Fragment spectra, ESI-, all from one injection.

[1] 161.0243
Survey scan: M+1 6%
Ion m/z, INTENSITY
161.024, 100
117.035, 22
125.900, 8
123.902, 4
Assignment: Likely formula C9H6O3 ([M-H]-, ion C9H5O3-). Estimated probability 0.99. Elutes at 2.1 min.
Possible structures for C9H6O3 [M-H]- (probability): 4-Hydroxycoumarin, O=c1cc(O)c2ccccc2o1: 0.39; other: 0.61
Annotated peaks: 117.035 C8H5O-; 161.024 C9H5O3- precursor

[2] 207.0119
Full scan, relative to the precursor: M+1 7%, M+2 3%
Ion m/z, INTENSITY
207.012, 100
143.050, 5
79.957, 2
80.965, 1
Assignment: Likely formula C10H8O3S ([M-H]-, ion C10H7O3S-). Estimated probability 1.00. Elutes at 4.7 min.
Possible structures for C10H8O3S [M-H]- (probability): 2-Naphthalenesulfonic acid, O=S(=O)(O)c1ccc2ccccc2c1: 0.30; 1-naphthalenesulfonate, O=S(=O)(O)c1cccc2ccccc12: 0.20; other: 0.50
Annotated peaks: 80.965 HO3S-; 143.050 C10H7O-; 207.012 C10H7O3S- precursor

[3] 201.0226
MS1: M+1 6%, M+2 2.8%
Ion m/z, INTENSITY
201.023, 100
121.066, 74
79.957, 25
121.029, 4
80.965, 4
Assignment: Likely formula C8H10O4S ([M-H]-, ion C8H9O4S-). Likely class: Organic sulfuric acids and derivatives. Estimated probability 0.88. Elutes at 2.3 min.
Possible structures for C8H10O4S [M-H]- (probability): 4-ethylphenyl hydrogen sulfate, CCc1ccc(OS(=O)(=O)O)cc1: 0.20; 3-ethylphenyl sulfate, CCc1cccc(OS(=O)(=O)O)c1: 0.05; 2,5-dimethylphenyl hydrogen sulfate, Cc1ccc(C)c(OS(=O)(=O)O)c1: 0.03; other: 0.72
Annotated peaks: 80.965 HO3S-; 121.029 C7H5O2-; 121.066 C8H9O-; 201.023 C8H9O4S- precursor

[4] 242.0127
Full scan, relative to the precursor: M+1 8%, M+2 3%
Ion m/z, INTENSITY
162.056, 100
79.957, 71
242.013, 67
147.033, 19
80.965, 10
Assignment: Likely formula C9H9NO5S ([M-H]-, ion C9H8NO5S-). Estimated probability 0.99. Elutes at 2.6 min.
Possible structures for C9H9NO5S [M-H]- (probability): (6-methoxy-1H-indol-5-yl) hydrogen sulfate, COc1cc2[nH]ccc2cc1OS(=O)(=O)O: 0.19; Cn1ccc2cc(OS(=O)(=O)O)c(O)cc21 (in silico): 0.07; other: 0.74
Annotated peaks: 80.965 HO3S-; 147.033 C8H5NO2-•; 162.056 C9H8NO2-; 242.013 C9H8NO5S- precursor

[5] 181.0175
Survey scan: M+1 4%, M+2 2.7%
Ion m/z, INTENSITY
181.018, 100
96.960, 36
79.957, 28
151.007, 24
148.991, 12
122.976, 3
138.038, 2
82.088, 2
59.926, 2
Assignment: Likely formula C5H10O5S ([M-H]-, ion C5H9O5S-). Estimated probability 0.99. Elutes at 3.2 min.
Possible structures for C5H10O5S [M-H]- (probability): CC1(COS(=O)(=O)O)COC1 (in silico): 0.11; (5-methyl-2,2-dioxo-1,3,2-dioxathian-5-yl)methanol, CC1(CO)COS(=O)(=O)OC1: 0.07; other: 0.82
Annotated peaks: 96.960 HO4S-; 122.976 C2H3O4S-; 148.991 C4H5O4S-; 151.007 C4H7O4S-; 181.018 C5H9O5S- precursor

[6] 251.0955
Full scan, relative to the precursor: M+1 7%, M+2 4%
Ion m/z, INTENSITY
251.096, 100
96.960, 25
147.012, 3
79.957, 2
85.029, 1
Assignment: Best ion formula, uncertain: C10H19O5S-. Estimated probability 0.74. Elutes at 2.5 min.
Possible structures for C10H20O5S [M-H]- (probability): 9-oxodecan-4-yl hydrogen sulfate, CCCC(CCCCC(C)=O)OS(=O)(=O)O: 0.10; other: 0.90
Annotated peaks: 85.029 C4H5O2-; 96.960 HO4S-; 147.012 C5H7O3S-; 251.096 C10H19O5S- precursor

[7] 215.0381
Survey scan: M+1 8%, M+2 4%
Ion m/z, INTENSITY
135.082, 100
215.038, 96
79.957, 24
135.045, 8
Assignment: Likely formula C9H12O4S ([M-H]-, ion C9H11O4S-). Estimated probability 1.00. Elutes at 2.2 min.
Possible structures for C9H12O4S [M-H]- (probability): 4-isopropylphenyl sulfate, CC(C)c1ccc(OS(=O)(=O)O)cc1: 0.13; CC(C)c1cccc(OS(=O)(=O)O)c1 (in silico): 0.07; other: 0.80
Annotated peaks: 135.045 C8H7O2-; 135.082 C9H11O-; 215.038 C9H11O4S- precursor

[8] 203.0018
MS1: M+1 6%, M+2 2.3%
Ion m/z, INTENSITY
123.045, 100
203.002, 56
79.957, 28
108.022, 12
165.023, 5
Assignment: Likely formula C7H8O5S ([M-H]-, ion C7H7O5S-). Estimated probability 0.99. Elutes at 2.3 min.
Possible structures for C7H8O5S [M-H]- (probability): 2-Methoxyphenol sulfate, COc1ccccc1OS(=O)(=O)O: 0.26; 3-Methoxyphenol sulfate, COc1cccc(OS(=O)(=O)O)c1: 0.07; other: 0.67
Annotated peaks: 108.022 C6H4O2-•; 123.045 C7H7O2-; 203.002 C7H7O5S- precursor

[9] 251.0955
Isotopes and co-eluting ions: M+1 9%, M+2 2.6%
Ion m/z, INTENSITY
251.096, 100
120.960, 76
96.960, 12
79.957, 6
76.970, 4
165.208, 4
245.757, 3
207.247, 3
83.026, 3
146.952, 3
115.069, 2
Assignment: Likely formula C10H20O5S ([M-H]-, ion C10H19O5S-). Estimated probability 0.96. Elutes at 3.0 min.
Possible structures for C10H20O5S [M-H]- (probability): 2-octoxy-2-oxoethanesulfonic acid, CCCCCCCCOC(=O)CS(=O)(=O)O: 0.31; 2-(6-methylheptoxy)-2-oxoethanesulfonic acid, CC(C)CCCCCOC(=O)CS(=O)(=O)O: 0.06; CCCCC(CC)COC(=O)CS(=O)(=O)O (in silico): 0.05; other: 0.58
Annotated peaks: 76.970 CHO2S-; 96.960 HO4S-; 120.960 C2HO4S-; 251.096 C10H19O5S- precursor

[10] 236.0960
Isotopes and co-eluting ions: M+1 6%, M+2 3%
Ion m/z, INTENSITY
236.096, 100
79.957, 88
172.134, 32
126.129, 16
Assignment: Likely formula C9H19NO4S ([M-H]-, ion C9H18NO4S-). Estimated probability 0.99. Elutes at 2.7 min.
Possible structures for C9H19NO4S [M-H]- (probability): (dibutylamino)-oxomethanesulfonic acid, CCCCN(CCCC)C(=O)S(=O)(=O)O: 0.11; other: 0.89
Annotated peaks: 126.129 C8H16N-; 172.134 C9H18NO2-; 236.096 C9H18NO4S- precursor

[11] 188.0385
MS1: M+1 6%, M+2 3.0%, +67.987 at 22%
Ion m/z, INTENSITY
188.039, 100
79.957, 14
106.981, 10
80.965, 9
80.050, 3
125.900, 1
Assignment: Ion formula C7H10NO3S-; adduct and structure open. Estimated probability 1.00. Elutes at 4.7 min.
Annotated peaks: 80.050 C5H6N-; 80.965 HO3S-; 106.981 C2H3O3S-; 188.039 C7H10NO3S- precursor

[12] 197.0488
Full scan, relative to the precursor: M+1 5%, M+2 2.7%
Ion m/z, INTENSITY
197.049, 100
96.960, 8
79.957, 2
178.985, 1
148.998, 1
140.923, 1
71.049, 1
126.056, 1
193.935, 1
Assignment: Likely formula C6H14O5S ([M-H]-, ion C6H13O5S-). Likely class: Organic sulfuric acids and derivatives. Estimated probability 0.94. Elutes at 3.0 min.
Possible structures for C6H14O5S [M-H]- (probability): 2-Butoxyethyl hydrogensulphate, CCCCOCCOS(=O)(=O)O: 0.14; hexoxy hydrogen sulfate, CCCCCCOOS(=O)(=O)O: 0.05; other: 0.81
Annotated peaks: 71.049 C4H7O-; 96.960 HO4S-; 197.049 C6H13O5S- precursor

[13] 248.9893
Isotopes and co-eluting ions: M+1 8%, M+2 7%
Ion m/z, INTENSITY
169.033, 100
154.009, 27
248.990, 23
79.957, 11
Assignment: Likely formula C8H10O5S2 ([M-H]-, ion C8H9O5S2-). Estimated probability 0.95. Elutes at 2.3 min.
Annotated peaks: 154.009 C7H6O2S-•; 169.033 C8H9O2S-; 248.990 C8H9O5S2- precursor

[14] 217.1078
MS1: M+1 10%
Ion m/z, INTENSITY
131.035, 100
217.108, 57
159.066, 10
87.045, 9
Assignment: Likely formula C10H18O5 ([M-H]-, ion C10H17O5-). Estimated probability 0.97. Elutes at 4.1 min.
Annotated peaks: 87.045 C4H7O2-; 131.035 C5H7O4-; 159.066 C7H11O4-; 217.108 C10H17O5- precursor

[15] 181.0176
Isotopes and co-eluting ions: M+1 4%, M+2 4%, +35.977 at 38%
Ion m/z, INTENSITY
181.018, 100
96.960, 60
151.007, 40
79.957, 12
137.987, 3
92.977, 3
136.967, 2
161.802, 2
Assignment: Likely formula C5H10O5S ([M-H]-, ion C5H9O5S-). Likely class: Organic sulfuric acids and derivatives. Estimated probability 0.97. Elutes at 2.7 min.
Possible structures for C5H10O5S [M-H]- (probability): CC1(COS(=O)(=O)O)COC1 (in silico): 0.11; (5-methyl-2,2-dioxo-1,3,2-dioxathian-5-yl)methanol, CC1(CO)COS(=O)(=O)OC1: 0.07; other: 0.82
Annotated peaks: 96.960 HO4S-; 151.007 C4H7O4S-; 181.018 C5H9O5S- precursor

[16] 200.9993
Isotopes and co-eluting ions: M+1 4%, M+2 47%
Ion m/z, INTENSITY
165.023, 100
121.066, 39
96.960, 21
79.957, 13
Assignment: Likely formula C5H10O4S ([M+Cl]-, ion C5H10ClO4S-). Likely class: Organic sulfuric acids and derivatives. Another ion of the same compound would help confirm this. Estimated probability 0.90. Elutes at 2.4 min.
Annotated peaks: 96.960 HO4S-; 165.023 C5H9O4S-

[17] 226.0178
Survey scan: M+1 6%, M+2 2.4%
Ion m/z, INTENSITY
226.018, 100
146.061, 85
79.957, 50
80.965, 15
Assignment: Likely formula C9H9NO4S ([M-H]-, ion C9H8NO4S-). Estimated probability 1.00. Elutes at 2.6 min.
Possible structures for C9H9NO4S [M-H]- (probability): (3-methyl-1H-indol-5-yl) hydrogen sulfate, Cc1c[nH]c2ccc(OS(=O)(=O)O)cc12: 0.08; Cn1cc(OS(=O)(=O)O)c2ccccc21 (in silico): 0.03; other: 0.89
Annotated peaks: 80.965 HO3S-; 146.061 C9H8NO-; 226.018 C9H8NO4S- precursor

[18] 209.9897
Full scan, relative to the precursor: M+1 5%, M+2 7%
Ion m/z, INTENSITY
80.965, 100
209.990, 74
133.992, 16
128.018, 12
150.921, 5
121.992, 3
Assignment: Likely formula C5H9NO4S2 ([M-H]-, ion C5H8NO4S2-). Estimated probability 0.99. Elutes at 4.5 min.
Annotated peaks: 80.965 HO3S-; 128.018 C5H6NOS-; 133.992 C3H4NO3S-; 209.990 C5H8NO4S2- precursor

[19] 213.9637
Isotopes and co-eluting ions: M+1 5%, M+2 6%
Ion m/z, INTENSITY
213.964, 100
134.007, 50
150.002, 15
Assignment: Likely formula C7H5NO3S2 ([M-H]-, ion C7H4NO3S2-). Estimated probability 0.99. Elutes at 2.5 min.
Possible structures for C7H5NO3S2 [M-H]- (probability): 2-Benzothiazolesulfonic acid, O=S(=O)(O)c1nc2ccccc2s1: 0.50; other: 0.50
Annotated peaks: 134.007 C7H4NS-; 150.002 C7H4NOS-; 213.964 C7H4NO3S2- precursor

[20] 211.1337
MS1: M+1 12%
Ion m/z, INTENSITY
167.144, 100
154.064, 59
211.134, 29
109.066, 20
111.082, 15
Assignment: Likely formula C12H20O3 ([M-H]-, ion C12H19O3-). Estimated probability 0.99. Elutes at 3.9 min.
Possible structures for C12H20O3 [M-H]- (probability): 2-tert-butyl-5,5-dimethyl-4-oxohex-2-enoic acid, CC(C)(C)C(=O)C=C(C(=O)O)C(C)(C)C: 0.06; 3,3-bis(2-methylpropyl)oxolane-2,5-dione, CC(C)CC1(CC(C)C)CC(=O)OC1=O: 0.06; 3,5-ditert-butyl-5-hydroxyfuran-2-one, CC(C)(C)C1=CC(O)(C(C)(C)C)OC1=O: 0.06; 3,4-ditert-butyloxolane-2,5-dione, CC(C)(C)C1C(=O)OC(=O)C1C(C)(C)C: 0.03; other: 0.79
Annotated peaks: 109.066 C7H9O-; 111.082 C7H11O-; 154.064 C8H10O3-•; 167.144 C11H19O-; 211.134 C12H19O3- precursor

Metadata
Sample origin: Mus musculus
Acquired on: Thermo Exactive Plus Orbitrap
Preparation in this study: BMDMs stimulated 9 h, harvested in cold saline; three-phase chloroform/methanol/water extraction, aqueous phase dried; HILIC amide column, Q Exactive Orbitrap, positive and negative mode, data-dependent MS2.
Sample metadata: time: 9 h; method: HILIC, negative mode; treatment: cystine starvation plus LPS; genotype: wild type; material: bone marrow-derived macrophages
Data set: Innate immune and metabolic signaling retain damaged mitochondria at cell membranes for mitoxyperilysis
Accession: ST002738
